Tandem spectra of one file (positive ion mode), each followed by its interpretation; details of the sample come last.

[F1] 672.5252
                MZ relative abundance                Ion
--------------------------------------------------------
            69.997                  3
            73.917                  4
            87.045                  8          C4H7O2+
            89.060                 99          C4H9O2+
           107.071                  5         C4H11O3+
           123.952                  3
           130.086                 10
           131.070                  5         C6H11O3+
           133.086                100         C6H13O3+
           177.112                 39         C8H17O4+
           221.138                  8
           236.766                  3
           283.175                  5
           303.330                 22
           303.351                  9
           371.226                  4
           459.280                 35
           551.590                  4
           672.523                  6 C34H74NO11+ precursor
Call: Ion C34H74NO11+, likely [M+NH4]+ of C34H70O11; structure open. Class: Organooxygen compounds. tR 801 s.
Structure candidates for C34H70O11 [M+NH4]+, most likely first: CCCCCCCCCCCCCCOCCOCCOCCOCCOCCOCCOCCOCCOCCOCCO, p=28% | CCCCCCCCCCCCC(C)OCCOCCOCCOCCOCCOCCOCCOCCOCCOCCO (in silico), p=5% | none of these, p=67%

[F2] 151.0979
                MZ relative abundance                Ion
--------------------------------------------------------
            68.050                  1 C4H6N+ (loss of C3H5N3)
            69.045                  1 C3H5N2+ (loss of C4H6N2)
            81.070                  1
            82.066                  1
            83.061                  1 C4H7N2+ (loss of C3H4N2)
            84.056                  1
            89.060                  1
            95.086                  1
           105.070                  1
           109.065                  1
           109.076                  2 C6H9N2+ (loss of CH2N2)
           109.102                  1
           110.072                  8 C5H8N3+ (loss of C2H3N)
           111.079                 20
           123.081                  1
           123.092                  1
           123.117                  1
           124.087                  5 C6H10N3+ (loss of HCN)
           133.101                  1
           134.071                  3 C7H8N3+ (loss of NH3)
           151.098                100 C7H11N4+ precursor
Call: Ion formula C7H11N4+; adduct and structure open. tR 863 s.

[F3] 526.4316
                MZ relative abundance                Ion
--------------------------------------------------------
            64.970                  4
            87.044                  5          C4H7O2+
            89.060                100
           107.070                  5         C4H11O3+
           133.086                 97
           137.139                  5
           145.928                  4
           177.112                 30
           221.138                  5
           283.174                  8
           303.339                 51
           327.201                 86
Call: Ion C27H60NO8+, likely [M+NH4]+ of C27H56O8; structure open. Class: Organooxygen compounds. tR 782 s.
Structure candidates for C27H56O8 [M+NH4]+, most likely first: CCCCCCCCCCCCCOCCOCCOCCOCCOCCOCCOCCO, p=19% | CCCCCCCCCCCC(C)OCCOCCOCCOCCOCCOCCOCCO (in silico), p=10% | none of these, p=71%

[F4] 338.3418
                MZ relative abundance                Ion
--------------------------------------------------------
            57.071                  8            C4H9+
            69.071                  7            C5H9+
            71.086                  7           C5H11+
            81.071                  7            C6H9+
            83.086                 18           C6H11+
            85.102                  5           C6H13+
            95.086                  9           C7H11+
            97.102                 16           C7H13+
           100.076                  5         C5H10NO+
           109.102                  6           C8H13+
           111.081                  6          C7H11O+
           111.117                 11           C8H15+
           114.092                  8         C6H12NO+
           121.101                  7           C9H13+
           123.117                  5           C9H15+
           128.107                  6         C7H14NO+
           135.117                 11          C10H15+
           149.133                  9          C11H17+
           303.305                 20 C22H39+ (loss of H2O + NH3)
           303.337                  7
           321.315                 18 C22H41O+ (loss of NH3)
           338.342                100 C22H44NO+ precursor
Call: Ion C22H44NO+, likely [M+H]+ of C22H43NO; structure open. Class: Fatty Acyls. tR 928 s.

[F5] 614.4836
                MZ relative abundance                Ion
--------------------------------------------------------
            57.071                 25            C4H9+
            71.086                 40           C5H11+
            85.102                 29           C6H13+
            89.060                100          C4H9O2+
            99.118                  7           C7H15+
           111.117                 10           C8H15+
           117.091                  9         C6H13O2+
           130.086                 13
           133.086                 97         C6H13O3+
           177.113                 32         C8H17O4+
           221.139                  9        C10H21O5+
           259.098                 12
           260.100                 13        C7H18NO9+
           271.097                 42
           271.263                  9
           272.100                 28
           273.112                 26
           274.115                 22        C8H20NO9+
           303.338                 47
           415.253                 18
           597.456                 22
           614.482                  8 C31H68NO10+ precursor
Call: Ion formula C31H68NO10+; adduct and structure open. Class: Organooxygen compounds. tR 764 s.

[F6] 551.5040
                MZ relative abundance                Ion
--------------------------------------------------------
            55.055                  3            C4H7+
            57.071                 31            C4H9+
            67.055                  8            C5H7+
            69.071                  7            C5H9+
            71.086                 25           C5H11+
            81.071                 18            C6H9+
            83.086                 16           C6H11+
            85.102                 21           C6H13+
            95.086                 31           C7H11+
            97.102                  9           C7H13+
           109.102                 19           C8H13+
           123.117                  5           C9H15+
           137.133                  3          C10H17+
           148.151                  3
           220.273                  3
           221.227                  3          C16H29+
           239.237                 19         C16H31O+
           263.290                  3
           303.336                  9
           419.410                  3
           446.320                  3
           551.504                100 C35H67O4+ precursor
Call: Ion formula C35H67O4+; adduct and structure open. Class: Glycerolipids. tR 721 s.

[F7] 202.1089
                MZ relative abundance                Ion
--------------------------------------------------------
            56.957                  1
            60.026                  1
            60.992                  1
            87.951                  1
            95.061                  1          C5H7N2+
           112.014                  1
           120.056                  3 C6H6N3+ (loss of C4H6N2)
           134.072                  1 C7H8N3+ (loss of C3H4N2)
           140.021                  1
           149.083                  1 C7H9N4+ (loss of C3H3N)
           161.082                 18 C8H9N4+ (loss of C2H3N)
           162.090                  3        C8H10N4+•
           173.083                  1 C9H9N4+ (loss of CH3N)
           174.092                  2        C9H10N4+•
           175.098                  5 C9H11N4+ (loss of HCN)
           179.093                 12
           185.813                  1
           202.109                100 C10H12N5+ precursor
Call: Ion formula C10H12N5+; adduct and structure open. tR 876 s.

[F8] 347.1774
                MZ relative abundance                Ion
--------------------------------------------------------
            57.071                 14            C4H9+
            95.050                  7
           235.052                100       C12H12O3P+
           276.078                  3
           291.115                 64 C16H20O3P+ (loss of C4H8)
           332.141                  3
           347.177                 33 C20H28O3P+ precursor
Call: Ion C20H28O3P+, likely [M+H]+ of C20H27O3P; structure open. Class: Benzene and substituted derivatives. tR 888 s.
Structure candidates for C20H27O3P [M+H]+, most likely first: CC(C)(C)c1ccc(O[PH](=O)Oc2ccc(C(C)(C)C)cc2)cc1 (in silico), p=11% | bis(4-butan-2-ylphenyl) hydrogen phosphite, CCC(C)c1ccc(OP(O)Oc2ccc(C(C)CC)cc2)cc1, p=6% | bis(3-tert-butylphenyl) hydrogen phosphite, CC(C)(C)c1cccc(OP(O)Oc2cccc(C(C)(C)C)c2)c1, p=4% | CC(C)(C)c1ccccc1O[PH](=O)Oc1ccccc1C(C)(C)C (in silico), p=3% | (4-tert-butylphenoxy)-(4-tert-butylphenyl)phosphinic acid, CC(C)(C)c1ccc(OP(=O)(O)c2ccc(C(C)(C)C)cc2)cc1, p=3% | none of these, p=73%

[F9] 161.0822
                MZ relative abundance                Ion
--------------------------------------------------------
            54.035                  1
            68.050                  3 C4H6N+ (loss of C4H3N3)
            69.045                  1 C3H5N2+ (loss of C5H4N2)
            79.030                  1 C4H3N2+ (loss of C4H6N2)
            92.050                  2 C6H6N+ (loss of C2H3N3)
            93.045                  7 C5H5N2+ (loss of C3H4N2)
            95.061                  2 C5H7N2+ (loss of C3H2N2)
            96.045                  3
           107.061                  1 C6H7N2+ (loss of C2H2N2)
           108.056                  1 C5H6N3+ (loss of C3H3N)
           111.056                  2
           119.061                  4 C7H7N2+ (loss of CH2N2)
           120.056                 19 C6H6N3+ (loss of C2H3N)
           121.064                  8         C6H7N3+•
           132.056                  1
           134.071                  7 C7H8N3+ (loss of HCN)
           136.051                  1
           138.066                  2
           144.056                  1 C8H6N3+ (loss of NH3)
           146.084                  2
           161.082                100 C8H9N4+ precursor
Call: Ion formula C8H9N4+; adduct and structure open. tR 859 s.

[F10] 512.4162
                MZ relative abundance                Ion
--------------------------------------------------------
            50.014                  4
            74.968                  3
            75.061                  4
            87.044                  5          C4H7O2+
            89.060                 95          C4H9O2+
           130.086                 11
           131.908                  4
           133.086                100         C6H13O3+
           169.095                  5
           169.998                  4
           177.112                 25         C8H17O4+
           218.230                  4
           303.338                 34
           327.181                  7
           327.201                 69        C14H31O8+
Call: Ion C26H58NO8+, likely [M+NH4]+ of C26H54O8; structure open. tR 757 s.
Structure candidates for C26H54O8 [M+NH4]+, most likely first: Dodecylheptaglycol, CCCCCCCCCCCCOCCOCCOCCOCCOCCOCCOCCO, p=30% | CCCCCCCCCCC(C)OCCOCCOCCOCCOCCOCCOCCO (in silico), p=5% | none of these, p=65%

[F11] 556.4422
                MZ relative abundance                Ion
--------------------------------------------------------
            87.045                  4
            89.060                100          C4H9O2+
           107.071                  6         C4H11O3+
           130.087                  7
           131.071                  2
           133.086                 77         C6H13O3+
           177.112                 33         C8H17O4+
           216.036                  2
           221.139                  3
           239.149                  3
           283.176                  5        C12H27O7+
           303.325                  8
           303.347                 13
           327.202                  4        C14H31O8+
           371.228                 51        C16H35O9+
           539.425                  2
Call: Ion formula C28H62NO9+; adduct and structure open. Class: Organooxygen compounds. tR 756 s.

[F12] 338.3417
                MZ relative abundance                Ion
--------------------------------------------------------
            57.071                  7            C4H9+
            69.071                 12            C5H9+
            71.086                  6           C5H11+
            81.070                  7            C6H9+
            83.086                 11           C6H11+
            85.102                  5           C6H13+
            95.086                  8           C7H11+
            97.102                 14           C7H13+
           100.076                  4         C5H10NO+
           107.086                  4           C8H11+
           109.101                  5           C8H13+
           111.117                 12           C8H15+
           114.092                  6         C6H12NO+
           128.107                  4         C7H14NO+
           135.117                  7          C10H15+
           149.132                  7          C11H17+
           296.331                  5 C20H42N+ (loss of C2H2O)
           303.305                 15 C22H39+ (loss of H2O + NH3)
           303.325                  4
           303.348                  6
           321.315                 13
           338.342                100 C22H44NO+ precursor
Call: Lipid FA 22:1 amide (C22H43NO, [M+H]+); chains and positions are not fixed. tR 778 s.

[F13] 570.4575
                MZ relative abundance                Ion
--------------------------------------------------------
            57.071                  3
            87.045                  6          C4H7O2+
            89.060                100          C4H9O2+
            97.905                  3
           107.071                  4
           130.087                  4
           130.985                  3
           133.086                 96         C6H13O3+
           133.115                  4
           177.112                 40         C8H17O4+
           212.949                  3
           218.825                 13
           221.139                  5        C10H21O5+
           227.853                  3
           251.133                  3
           269.923                  4
           303.340                 20
           327.202                  7        C14H31O8+
           371.228                 54        C16H35O9+
           506.821                  3
           570.455                  4 C29H64NO9+ precursor
Call: Ion C29H64NO9+, likely [M+NH4]+ of C29H60O9; structure open. tR 784 s.
Structure candidates for C29H60O9 [M+NH4]+, most likely first: CCCCCCCCCCCC(C)OCCOCCOCCOCCOCCOCCOCCOCCO, p=26% | CCCCCCCCCCCCCOCCOCCOCCOCCOCCOCCOCCOCCO, p=14% | CCCCCCCCCCC(CC)OCCOCCOCCOCCOCCOCCOCCOCCO (in silico), p=4% | CCCCCCC(CCCCCC)OCCOCCOCCOCCOCCOCCOCCOCCO (in silico), p=3% | none of these, p=53%

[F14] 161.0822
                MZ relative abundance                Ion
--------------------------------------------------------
            67.030                  1
            68.050                  3 C4H6N+ (loss of C4H3N3)
            69.045                  1 C3H5N2+ (loss of C5H4N2)
            79.030                  1 C4H3N2+ (loss of C4H6N2)
            92.050                  1 C6H6N+ (loss of C2H3N3)
            93.045                  7 C5H5N2+ (loss of C3H4N2)
            95.061                  2 C5H7N2+ (loss of C3H2N2)
            96.045                  3
           105.045                  1
           107.061                  1 C6H7N2+ (loss of C2H2N2)
           108.056                  1 C5H6N3+ (loss of C3H3N)
           111.056                  2
           119.061                  3 C7H7N2+ (loss of CH2N2)
           120.056                 18 C6H6N3+ (loss of C2H3N)
           121.064                  8         C6H7N3+•
           132.056                  1
           134.071                  6 C7H8N3+ (loss of HCN)
           136.051                  1
           138.066                  2
           144.056                  1 C8H6N3+ (loss of NH3)
           146.084                  1
           161.082                100 C8H9N4+ precursor
Call: Ion formula C8H9N4+; adduct and structure open. tR 890 s.

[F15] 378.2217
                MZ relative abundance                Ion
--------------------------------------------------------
            54.043                  2
            60.924                  2
            75.047                  2
            77.020                  2
           105.070                 64            C8H9+
           153.003                  2
           180.081                  4         C13H10N+
           194.096                  5
           196.112                  8         C14H14N+
           224.766                  2
           282.995                  2
           285.152                  2
           300.175                 21
           303.340                  5
           363.194                  4
           378.222                100 C28H28N+ precursor
Call: Ion C28H28N+, likely [M+H]+ of C28H27N; structure open. tR 804 s.
Structure candidates for C28H27N [M+H]+, most likely first: 4-(1-phenylethyl)-N-[4-(1-phenylethyl)phenyl]aniline, CC(c1ccccc1)c1ccc(Nc2ccc(C(C)c3ccccc3)cc2)cc1, p=30% | 2-(1-phenylethyl)-N-[2-(1-phenylethyl)phenyl]aniline, CC(c1ccccc1)c1ccccc1Nc1ccccc1C(C)c1ccccc1, p=11% | 3-(1-phenylethyl)-N-[3-(1-phenylethyl)phenyl]aniline, CC(c1ccccc1)c1cccc(Nc2cccc(C(C)c3ccccc3)c2)c1, p=6% | none of these, p=53%

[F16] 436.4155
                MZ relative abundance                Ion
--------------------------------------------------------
            57.071                 14            C4H9+
            71.086                 11           C5H11+
            85.102                 10           C6H13+
            93.071                  3
           121.102                  4           C9H13+
           138.128                 40          C9H16N+
           184.133                100       C10H18NO2+
           268.300                  6
           270.316                 10         C18H40N+
           303.337                  5
           398.396                  3
           408.420                  3
           436.418                 16 C28H54NO2+ precursor
Call: Best ion formula, uncertain: C28H54NO2+. This ion alone may not settle the call. tR 912 s.

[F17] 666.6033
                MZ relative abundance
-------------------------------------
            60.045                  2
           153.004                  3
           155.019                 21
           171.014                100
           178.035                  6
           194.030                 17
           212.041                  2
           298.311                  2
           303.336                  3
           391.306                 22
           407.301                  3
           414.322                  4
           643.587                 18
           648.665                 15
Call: Unknown. tR 924 s.

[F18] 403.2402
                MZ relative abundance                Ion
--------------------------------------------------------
            57.071                 13            C4H9+
            95.050                  4
           235.052                100       C12H12O3P+
           291.115                 79       C16H20O3P+
           332.142                  3
           347.177                 95 C20H28O3P+ (loss of C4H8)
           388.204                  4
           403.239                  3 C24H36O3P+ precursor
Call: Ion C24H36O3P+, likely [M+H]+ of C24H35O3P; structure open. Class: Benzene and substituted derivatives. tR 888 s.
Structure candidates for C24H35O3P [M+H]+, most likely first: CC(C)(C)c1ccc(OP(O)Oc2ccc(C(C)(C)C)cc2C(C)(C)C)cc1, p=12% | CC(C)(C)c1ccc(OP(O)Oc2ccccc2C(C)(C)C)c(C(C)(C)C)c1, p=9% | CCCCOP(Oc1ccc(C(C)(C)C)cc1)Oc1ccc(C(C)(C)C)cc1 (in silico), p=4% | none of these, p=75%

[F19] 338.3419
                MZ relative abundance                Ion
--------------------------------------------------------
            57.071                  8            C4H9+
            69.071                  9            C5H9+
            71.086                  7           C5H11+
            81.070                  6            C6H9+
            83.086                 12           C6H11+
            85.102                  5           C6H13+
            97.102                 12           C7H13+
           109.102                  5           C8H13+
           111.081                  4          C7H11O+
           111.117                  8           C8H15+
           114.092                  5         C6H12NO+
           121.101                  5           C9H13+
           123.117                  5           C9H15+
           135.117                  6          C10H15+
           149.133                  6          C11H17+
           163.148                  4
           177.164                  4          C13H21+
           296.332                  8 C20H42N+ (loss of C2H2O)
           303.304                 11
           303.344                  5
           321.316                 12 C22H41O+ (loss of NH3)
           338.342                100 C22H44NO+ precursor
Call: Lipid FA 22:1 amide (C22H43NO, [M+H]+); chains and positions are not fixed. tR 750 s.

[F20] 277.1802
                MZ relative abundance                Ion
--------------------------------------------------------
            81.071                  4            C6H9+
            83.086                  4           C6H11+
           131.049                  4           C9H7O+
           133.065                  6           C9H9O+
           137.060                  7          C8H9O2+
           145.065                  9          C10H9O+
           147.044                  5          C9H7O2+
           151.039                  6          C8H7O3+
           157.065                 11
           161.060                 11         C10H9O2+
           175.076                 15        C11H11O2+
           235.170                 14 C15H23O2+ (loss of C2H2O)
           236.172                  6
           245.154                 15 C16H21O2+ (loss of CH4O)
           259.169                 12
           277.180                100 C17H25O3+ precursor
Call: Ion formula C17H25O3+; adduct and structure open. tR 722 s.

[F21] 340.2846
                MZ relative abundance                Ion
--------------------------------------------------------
            57.071                  2
            60.045                  7          C2H6NO+
            69.071                  4            C5H9+
            81.071                  3            C6H9+
            83.086                  6           C6H11+
            95.086                  4           C7H11+
            97.102                  5           C7H13+
           109.102                  3           C8H13+
           111.117                  2
           142.159                  6          C9H20N+
           147.117                  2          C11H15+
           161.133                  2
           163.148                  2          C12H19+
           172.133                  3        C9H18NO2+
           184.170                  2        C11H22NO+
           245.227                  3 C18H29+ (loss of C2H9NO3)
           263.237                  7 C18H31O+ (loss of C2H7NO2)
           280.264                 16 C18H34NO+ (loss of C2H4O2)
           298.274                 47 C18H36NO2+ (loss of C2H2O)
           303.335                  4
           322.275                  5 C20H36NO2+ (loss of H2O)
           340.285                100 C20H38NO3+ precursor
Call: Ion formula C20H38NO3+; adduct and structure open. tR 770 s.

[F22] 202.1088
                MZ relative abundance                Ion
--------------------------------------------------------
            50.037                  1
            69.065                  1
           112.870                  1
           120.056                  4 C6H6N3+ (loss of C4H6N2)
           134.071                  2 C7H8N3+ (loss of C3H4N2)
           136.087                  1 C7H10N3+ (loss of C3H2N2)
           139.038                  1
           149.082                  1 C7H9N4+ (loss of C3H3N)
           160.087                  1
           161.082                 19 C8H9N4+ (loss of C2H3N)
           162.090                  5        C8H10N4+•
           173.082                  1 C9H9N4+ (loss of CH3N)
           174.092                  3        C9H10N4+•
           175.098                  7 C9H11N4+ (loss of HCN)
           179.093                 13
           185.082                  1 C10H9N4+ (loss of NH3)
           202.109                100 C10H12N5+ precursor
Call: Ion formula C10H12N5+; adduct and structure open. tR 853 s.

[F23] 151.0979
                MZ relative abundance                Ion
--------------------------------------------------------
            59.061                  1
            68.050                  1 C4H6N+ (loss of C3H5N3)
            69.045                  1 C3H5N2+ (loss of C4H6N2)
            82.066                  1
            83.061                  1 C4H7N2+ (loss of C3H4N2)
            84.056                  1
            89.060                  1
           109.065                  1
           109.076                  3 C6H9N2+ (loss of CH2N2)
           110.072                 11 C5H8N3+ (loss of C2H3N)
           111.079                 22
           123.067                  1
           123.081                  1
           123.117                  1
           124.087                  5 C6H10N3+ (loss of HCN)
           134.071                  3 C7H8N3+ (loss of NH3)
           151.098                100 C7H11N4+ precursor
Call: Ion formula C7H11N4+; adduct and structure open. tR 900 s.

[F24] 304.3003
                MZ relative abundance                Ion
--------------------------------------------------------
            58.066                  5           C3H8N+
            91.055                 20            C7H7+
           212.237                 19 C14H30N+ (loss of C7H8)
           285.099                  1
           304.300                100 C21H38N+ precursor
Call: [M]+ of C21H38N: Benzododecinium, CCCCCCCCCCCC[N+](C)(C)Cc1ccccc1, or an isomer much like it. Class: Benzene and substituted derivatives. tR 723 s.
Structure candidates for C21H38N [M]+, most likely first: Benzododecinium, CCCCCCCCCCCC[N+](C)(C)Cc1ccccc1, p=97% | none of these, p=3%

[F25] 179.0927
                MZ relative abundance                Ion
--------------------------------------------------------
            95.061                 11 C5H7N2+ (loss of C3H4N2O)
            97.040                  2
           120.056                  2
           137.082                100 C6H9N4+ (loss of C2H2O)
           146.961                  4
           161.082                  6 C8H9N4+ (loss of H2O)
           169.977                  3
           179.093                 44 C8H11N4O+ precursor
Call: Ion formula C8H11N4O+; adduct and structure open. tR 922 s.

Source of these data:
MS platform: Orbitrap QExactive HF
Preparation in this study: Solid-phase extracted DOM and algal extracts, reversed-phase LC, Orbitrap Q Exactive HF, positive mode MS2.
Run type: pooled QC
Project: DOM Interlab-LCMS 2021 - lab15
